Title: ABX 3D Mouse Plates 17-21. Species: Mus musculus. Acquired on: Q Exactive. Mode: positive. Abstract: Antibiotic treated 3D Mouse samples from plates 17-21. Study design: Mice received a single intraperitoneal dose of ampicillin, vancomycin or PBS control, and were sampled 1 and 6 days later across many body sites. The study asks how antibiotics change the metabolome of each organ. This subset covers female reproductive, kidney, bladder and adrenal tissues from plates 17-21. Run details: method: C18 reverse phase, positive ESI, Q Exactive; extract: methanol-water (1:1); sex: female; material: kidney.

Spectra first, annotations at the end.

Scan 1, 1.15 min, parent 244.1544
strong (>30%): 85.028 [C4H5O2+]
medium (5-30%): 244.155 [C12H22NO4+ (precursor)] 185.081 [C9H13O4+ loss of C3H9N] 60.081 [C3H10N+]
weak (<5%): 90.965 72.982 53.080
Scan 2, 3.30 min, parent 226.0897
strong (>30%): 226.090 [C11H16NO2S+ (precursor)] 170.027 [C7H8NO2S+ loss of C4H8]
medium (5-30%): 203.939 180.085 [C10H14NS+ loss of CH2O2] 142.032 [C6H8NOS+ loss of C5H8O] 124.022 [C6H6NS+]
weak (<5%): 208.945 152.017 [C7H6NOS+ loss of C4H10O] 138.028 117.049 112.021 [C5H6NS+]
Scan 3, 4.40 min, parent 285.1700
strong (>30%): 285.171 [C15H25O5+ (precursor)] 262.049 244.039 211.133 [C12H19O3+ loss of C3H6O2] 193.122 [C12H17O2+ loss of C3H8O3] 175.112 [C12H15O+] 157.102 [C12H13+] 147.117 [C11H15+] 105.070 [C8H9+] 85.028 [C4H5O2+] 83.086 [C6H11+] 81.070 [C6H9+] 81.034 [C5H5O+] 55.935
Scan 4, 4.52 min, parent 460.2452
strong (>30%): 319.227 [C20H31O3+] 227.180 [C17H23+] 203.180 [C15H23+] 129.055 [C6H9O3+] 119.085 [C9H11+] 105.070 [C8H9+] 93.070 [C7H9+]
medium (5-30%): 171.117 [C13H15+] 161.133 [C12H17+] 157.102 [C12H13+] 147.117 [C11H15+] 91.054 [C7H7+] 81.070 [C6H9+] 67.055 [C5H7+]
Scan 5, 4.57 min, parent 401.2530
strong (>30%): 283.154 [C15H23O5+] 229.144 [C12H21O4+] 173.117 [C9H17O3+] 156.114 143.071 [C7H11O3+] 129.055 [C6H9O3+] 109.101 [C8H13+] 67.055 [C5H7+]
medium (5-30%): 187.097 [C9H15O4+] 163.112 [C11H15O+] 155.107 [C9H15O2+] 95.086 [C7H11+] 93.070 [C7H9+] 57.034 [C3H5O+]
Scan 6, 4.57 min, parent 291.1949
strong (>30%): 291.195 [C18H27O3+ (precursor)] 273.185 135.080 [C9H11O+] 109.065 [C7H9O+]
medium (5-30%): 145.101 [C11H13+] 131.086 [C10H11+] 119.086 [C9H11+] 117.070 [C9H9+] 107.085 [C8H11+] 95.049 [C6H7O+] 93.070 [C7H9+] 91.054 [C7H7+] 81.070 [C6H9+] 67.055 [C5H7+]
Scan 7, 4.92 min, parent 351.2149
strong (>30%): 351.214 [C20H31O5+ (precursor)]
medium (5-30%): 277.215 147.117 [C11H15+] 121.101 [C9H13+] 109.101 [C8H13+] 107.086 [C8H11+] 105.070 [C8H9+] 99.080 95.085 [C7H11+] 93.070 [C7H9+] 81.070 [C6H9+] 79.054 [C6H7+] 71.086 67.055 [C5H7+]
Scan 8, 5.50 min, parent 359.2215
strong (>30%): 359.220 [C22H31O4+ (precursor)] 145.101 [C11H13+] 143.085 [C11H11+] 131.086 [C10H11+] 129.070 [C10H9+] 119.086 [C9H11+] 117.070 [C9H9+] 105.070 [C8H9+] 93.070 [C7H9+] 91.054 [C7H7+] 81.070 [C6H9+] 79.054 [C6H7+] 67.055 [C5H7+] 57.034 [C3H5O+]
Scan 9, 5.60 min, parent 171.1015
strong (>30%): 148.977 130.966 97.101 [C7H13+ loss of C2H2O3] 83.086 [C6H11+ loss of C3H4O3] 55.055 [C4H7+]
medium (5-30%): 125.961 125.096 [C8H13O+ loss of CH2O2] 107.950 107.085 [C8H11+ loss of CH2O2 + H2O] 89.940 81.070 [C6H9+ loss of C3H6O3] 79.054 [C6H7+ loss of C3H8O3] 69.070 [C5H9+] 67.055 [C5H7+]
Scan 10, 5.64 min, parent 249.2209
strong (>30%): 249.221 [C17H29O+ (precursor)] 109.101 [C8H13+] 95.086 [C7H11+] 81.070 [C6H9+] 67.055 [C5H7+]
medium (5-30%): 231.211 [C17H27+ loss of H2O] 137.096 [C9H13O+] 133.101 [C10H13+] 123.117 [C9H15+] 121.101 [C9H13+] 107.086 [C8H11+] 93.070 [C7H9+] 69.070 [C5H9+] 55.055 [C4H7+]
Scan 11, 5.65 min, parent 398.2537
strong (>30%): 398.254 [C21H36NO6+ (precursor)] 224.128 [C12H18NO3+] 128.107
medium (5-30%): 364.248 352.211 [C19H30NO5+ loss of C2H6O] 206.117 [C12H16NO2+] 165.091 [C10H13O2+] 164.107 [C10H14NO+] 112.076 95.085 [C7H11+] 93.070 [C7H9+] 91.054 [C7H7+] 86.096 60.045
Scan 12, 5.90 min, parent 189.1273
strong (>30%): 189.127 [C13H17O+ (precursor)] 171.117 [C13H15+ loss of H2O]
medium (5-30%): 161.133 [C12H17+ loss of CO] 147.117 [C11H15+ loss of C2H2O] 147.080 [C10H11O+ loss of C3H6] 145.101 [C11H13+ loss of C2H4O] 143.085 [C11H11+ loss of C2H6O] 133.101 [C10H13+ loss of C3H4O] 129.070 [C10H9+ loss of C3H8O] 119.086 [C9H11+ loss of C4H6O] 105.070 [C8H9+ loss of C5H8O] 91.054 [C7H7+ loss of C6H10O] 79.054 [C6H7+] 67.054 [C5H7+]

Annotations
1 (244.1544): acylcarnitine; CAR 5:1; C12H21NO4; [M+H]+. The chain is known only by its carbons and double bonds.
2 (226.0897): Best ion formula, uncertain: C11H16NO2S+.
3 (285.1700): Ion formula C15H25O5+; adduct and structure open. (p = 1.00).
Ranked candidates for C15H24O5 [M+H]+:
- O=C(CCCCCCCc1ccco1)OCC(O)CO (in silico), p=11%
- CCC=CCC1C(=O)CCC1CC(=O)OCC(O)CO, p=10%
- not listed, p=79%
4 (460.2452): lysophosphatidylethanolamine; LPE 17:4; C22H38NO7P; [M+H]+.
5 (401.2530): Best ion formula, uncertain: C21H37O7+. Another ion of the same compound would help confirm this.
6 (291.1949): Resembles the [M+H-H2O]+ spectrum of FA 18:3;O (m/z 277.2162); the precursor differs by +O -H2. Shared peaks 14, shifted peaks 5. Ion formula C18H27O3+. The formula is firmer than the structure.
7 (351.2149): Level 3: related to the [M+H-H2O]+ ion of Prostaglandin H1, CCCCCC(O)C=CC1C2CC(OO2)C1CCCCCCC(=O)O, with +O -H2 (+13.9793 Da). (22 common, 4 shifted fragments) That gives C20H31O5+. Treat the relationship as a lead only.
8 (359.2215): Likely formula C22H30O4 ([M+H]+, ion C22H31O4+). (p = 0.86).
Ranked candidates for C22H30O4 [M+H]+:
- Canrenoic acid, CC12CCC(=O)C=C1C=CC1C2CCC2(C)C1CCC2(O)CCC(=O)O, p=18%
- not listed, p=82%
9 (171.1015): Ion formula C9H15O3+; adduct and structure open. Class: Lactones. (p = 1.00)
10 (249.2209): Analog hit: b-Caryophyllene oxide | C=C1CCC2OC2(C)CCC2C1CC2(C)C | [M+H]+ | delta +28.0313 | +C2H4. (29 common, 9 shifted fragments) Likely C17H28O, observed as [M+H]+. Treat the relationship as a lead only.
11 (398.2537): Precursor ion composition C21H36NO6+; no structure assigned.
12 (189.1273): Level 3: related to the [M+H-2H2O]+ ion of Dihydrojasmonic Acid, CCCCCC1C(=O)CCC1CC(=O)O, with +C (+12.0000 Da). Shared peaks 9, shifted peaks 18. That gives C13H17O+. Treat the relationship as a lead only.
